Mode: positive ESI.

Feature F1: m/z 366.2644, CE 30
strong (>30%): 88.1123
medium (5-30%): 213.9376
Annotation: The ion is C21H36NO4+. (p = 0.92). It comes off at 9.5 min.
Assigned peaks: 88.1123 C5H14N+
Structure candidates for C21H32O4 [M+NH4]+, most likely first: 11% CC(=O)C1(O)CCC2C3CCC4CC(O)CCC4(C)C3C(=O)CC21C; 89% none of these

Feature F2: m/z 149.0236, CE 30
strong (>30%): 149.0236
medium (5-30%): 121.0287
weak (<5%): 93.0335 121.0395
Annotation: The ion is C8H5O3+. (p = 1.00). It comes off at 9.6 min.
Assigned peaks: 149.0236 C8H5O3+ precursor; 121.0287 C7H5O2+ (loss of CO); 93.0335 C6H5O+ (loss of C2O2)

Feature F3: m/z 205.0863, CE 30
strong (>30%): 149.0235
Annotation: The ion is C12H13O3+. (p = 0.96). It comes off at 9.5 min.
Assigned peaks: 149.0235 C8H5O3+ (loss of C4H8)

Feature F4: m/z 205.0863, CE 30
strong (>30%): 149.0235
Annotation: The ion is C12H13O3+. (p = 0.97). It comes off at 9.5 min.
Assigned peaks: 149.0235 C8H5O3+ (loss of C4H8)
Structure candidates, most likely first: 7% 4-acetyl-2-prop-2-enoxybenzaldehyde, C=CCOc1cc(C(C)=O)ccc1C=O as [M+H]+; 4% Monobutyl phthalate, CCCCOC(=O)c1ccccc1C(=O)O as [M+H-H2O]+; 89% none of these

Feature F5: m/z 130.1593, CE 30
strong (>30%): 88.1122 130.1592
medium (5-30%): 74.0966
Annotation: The ion is C8H20N+. Class: Organonitrogen compounds. (p = 1.00). It comes off at 9.5 min.
Assigned peaks: 130.1592 C8H20N+ precursor; 88.1122 C5H14N+ (loss of C3H6); 74.0966 C4H12N+ (loss of C4H8)

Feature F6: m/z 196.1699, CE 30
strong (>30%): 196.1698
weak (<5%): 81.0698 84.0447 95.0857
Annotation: The ion is C12H22NO+. (p = 1.00). It comes off at 9.5 min.
Assigned peaks: 196.1698 C12H22NO+ precursor; 95.0857 C7H11+; 84.0447 C4H6NO+; 81.0698 C6H9+

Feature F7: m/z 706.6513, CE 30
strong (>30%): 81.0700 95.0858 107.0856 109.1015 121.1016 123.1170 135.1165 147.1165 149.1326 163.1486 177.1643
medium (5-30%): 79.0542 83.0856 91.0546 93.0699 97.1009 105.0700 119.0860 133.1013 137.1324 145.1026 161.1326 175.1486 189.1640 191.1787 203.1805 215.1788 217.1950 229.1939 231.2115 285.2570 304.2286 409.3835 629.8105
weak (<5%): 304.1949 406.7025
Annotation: Ion C48H84NO2+, likely [M+NH4]+ of C48H80O2; structure open. Class: Steroids and steroid derivatives. (p = 0.88). It comes off at 9.4 min.
Assigned peaks: 409.3835 C30H49+; 231.2115 C17H27+; 217.1950 C16H25+; 215.1788 C16H23+; 203.1805 C15H23+; 191.1787 C14H23+; 189.1640 C14H21+; 177.1643 C13H21+; 175.1486 C13H19+; 163.1486 C12H19+; 161.1326 C12H17+; 149.1326 C11H17+; 147.1165 C11H15+; 137.1324 C10H17+; 135.1165 C10H15+; 133.1013 C10H13+; 123.1170 C9H15+; 119.0860 C9H11+; 109.1015 C8H13+; 107.0856 C8H11+; 105.0700 C8H9+; 97.1009 C7H13+; 95.0858 C7H11+; 93.0699 C7H9+; 91.0546 C7H7+; 83.0856 C6H11+; 81.0700 C6H9+; 79.0542 C6H7+

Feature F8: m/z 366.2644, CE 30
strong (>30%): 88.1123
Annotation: Ion formula probably C21H36NO4+. (p = 0.74). It comes off at 9.6 min.
Assigned peaks: 88.1123 C5H14N+

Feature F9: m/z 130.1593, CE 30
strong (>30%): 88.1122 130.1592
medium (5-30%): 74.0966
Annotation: The ion is C8H20N+. (p = 1.00). It comes off at 9.5 min.
Assigned peaks: 130.1592 C8H20N+ precursor; 88.1122 C5H14N+ (loss of C3H6); 74.0966 C4H12N+ (loss of C4H8)

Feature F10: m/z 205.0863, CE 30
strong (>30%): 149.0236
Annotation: The ion is C12H13O3+. (p = 0.96). It comes off at 9.6 min.
Assigned peaks: 149.0236 C8H5O3+ (loss of C4H8)

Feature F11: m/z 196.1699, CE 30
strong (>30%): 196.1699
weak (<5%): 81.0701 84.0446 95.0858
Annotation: The ion is C12H22NO+. (p = 1.00). It comes off at 9.5 min.
Assigned peaks: 196.1699 C12H22NO+ precursor; 95.0858 C7H11+; 84.0446 C4H6NO+; 81.0701 C6H9+

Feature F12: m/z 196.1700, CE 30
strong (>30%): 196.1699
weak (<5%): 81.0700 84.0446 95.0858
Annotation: The ion is C12H22NO+. (p = 1.00). It comes off at 9.5 min.
Assigned peaks: 196.1699 C12H22NO+ precursor; 95.0858 C7H11+; 84.0446 C4H6NO+; 81.0700 C6H9+

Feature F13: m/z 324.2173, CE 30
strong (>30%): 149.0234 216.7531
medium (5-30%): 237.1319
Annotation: The ion is C18H30NO4+. Class: Benzene and substituted derivatives. (p = 0.92). It comes off at 9.5 min.
Assigned peaks: 149.0234 C8H5O3+

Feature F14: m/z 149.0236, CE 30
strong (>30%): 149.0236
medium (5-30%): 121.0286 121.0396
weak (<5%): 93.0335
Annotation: The ion is C8H5O3+. (p = 1.00). It comes off at 9.5 min.
Assigned peaks: 149.0236 C8H5O3+ precursor; 121.0286 C7H5O2+ (loss of CO); 93.0335 C6H5O+ (loss of C2O2)

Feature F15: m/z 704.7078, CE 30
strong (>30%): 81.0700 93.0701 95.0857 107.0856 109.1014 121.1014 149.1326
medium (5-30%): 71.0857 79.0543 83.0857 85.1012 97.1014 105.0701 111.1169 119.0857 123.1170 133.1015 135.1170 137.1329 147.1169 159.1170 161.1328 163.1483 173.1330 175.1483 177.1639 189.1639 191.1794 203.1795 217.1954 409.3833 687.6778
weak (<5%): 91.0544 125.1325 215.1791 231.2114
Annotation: C50H90N+ fits the precursor and fragments; [M+NH4]+ of C50H86. Structure not assigned. It comes off at 9.6 min.
Assigned peaks: 409.3833 C30H49+; 231.2114 C17H27+; 217.1954 C16H25+; 215.1791 C16H23+; 203.1795 C15H23+; 191.1794 C14H23+; 189.1639 C14H21+; 177.1639 C13H21+; 175.1483 C13H19+; 173.1330 C13H17+; 163.1483 C12H19+; 161.1328 C12H17+; 159.1170 C12H15+; 149.1326 C11H17+; 147.1169 C11H15+; 137.1329 C10H17+; 135.1170 C10H15+; 133.1015 C10H13+; 125.1325 C9H17+; 123.1170 C9H15+; 119.0857 C9H11+; 111.1169 C8H15+; 109.1014 C8H13+; 107.0856 C8H11+; 105.0701 C8H9+; 97.1014 C7H13+; 95.0857 C7H11+; 93.0701 C7H9+; 91.0544 C7H7+; 85.1012 C6H13+; 83.0857 C6H11+; 81.0700 C6H9+; 79.0543 C6H7+; 71.0857 C5H11+

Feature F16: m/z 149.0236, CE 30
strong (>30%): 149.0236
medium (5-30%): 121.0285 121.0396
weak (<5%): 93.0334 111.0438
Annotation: The ion is C8H5O3+. (p = 1.00). It comes off at 9.5 min.
Assigned peaks: 149.0236 C8H5O3+ precursor; 121.0285 C7H5O2+ (loss of CO); 93.0334 C6H5O+ (loss of C2O2)

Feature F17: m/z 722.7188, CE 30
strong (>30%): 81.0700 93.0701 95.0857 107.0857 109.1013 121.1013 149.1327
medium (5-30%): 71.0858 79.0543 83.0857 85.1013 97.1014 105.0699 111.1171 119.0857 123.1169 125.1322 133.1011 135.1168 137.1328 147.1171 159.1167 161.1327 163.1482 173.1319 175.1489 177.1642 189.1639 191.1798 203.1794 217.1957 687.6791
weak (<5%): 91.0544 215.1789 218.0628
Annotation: Formula only (level 4): C50H88O, [M+NH4]+. It comes off at 9.5 min.
Assigned peaks: 687.6791 C50H87+ (loss of H2O + NH3); 217.1957 C16H25+; 215.1789 C16H23+; 203.1794 C15H23+; 191.1798 C14H23+; 189.1639 C14H21+; 177.1642 C13H21+; 175.1489 C13H19+; 173.1319 C13H17+; 163.1482 C12H19+; 161.1327 C12H17+; 159.1167 C12H15+; 149.1327 C11H17+; 147.1171 C11H15+; 137.1328 C10H17+; 135.1168 C10H15+; 133.1011 C10H13+; 125.1322 C9H17+; 123.1169 C9H15+; 119.0857 C9H11+; 111.1171 C8H15+; 109.1013 C8H13+; 107.0857 C8H11+; 105.0699 C8H9+; 97.1014 C7H13+; 95.0857 C7H11+; 93.0701 C7H9+; 91.0544 C7H7+; 85.1013 C6H13+; 83.0857 C6H11+; 81.0700 C6H9+; 79.0543 C6H7+; 71.0858 C5H11+

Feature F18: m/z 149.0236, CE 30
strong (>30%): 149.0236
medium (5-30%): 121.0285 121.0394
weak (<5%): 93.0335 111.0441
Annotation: The ion is C8H5O3+. (p = 1.00). It comes off at 9.5 min.
Assigned peaks: 149.0236 C8H5O3+ precursor; 121.0285 C7H5O2+ (loss of CO); 93.0335 C6H5O+ (loss of C2O2)

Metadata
Organism: Arabidopsis thaliana
Mass spectrometer: Thermo Q Exactive HF hybrid Orbitrap
Material: plant tissue
Method: lipidomics, CSH C18, positive mode
Project: Arabidopsis Nit1 knockout metabolomics
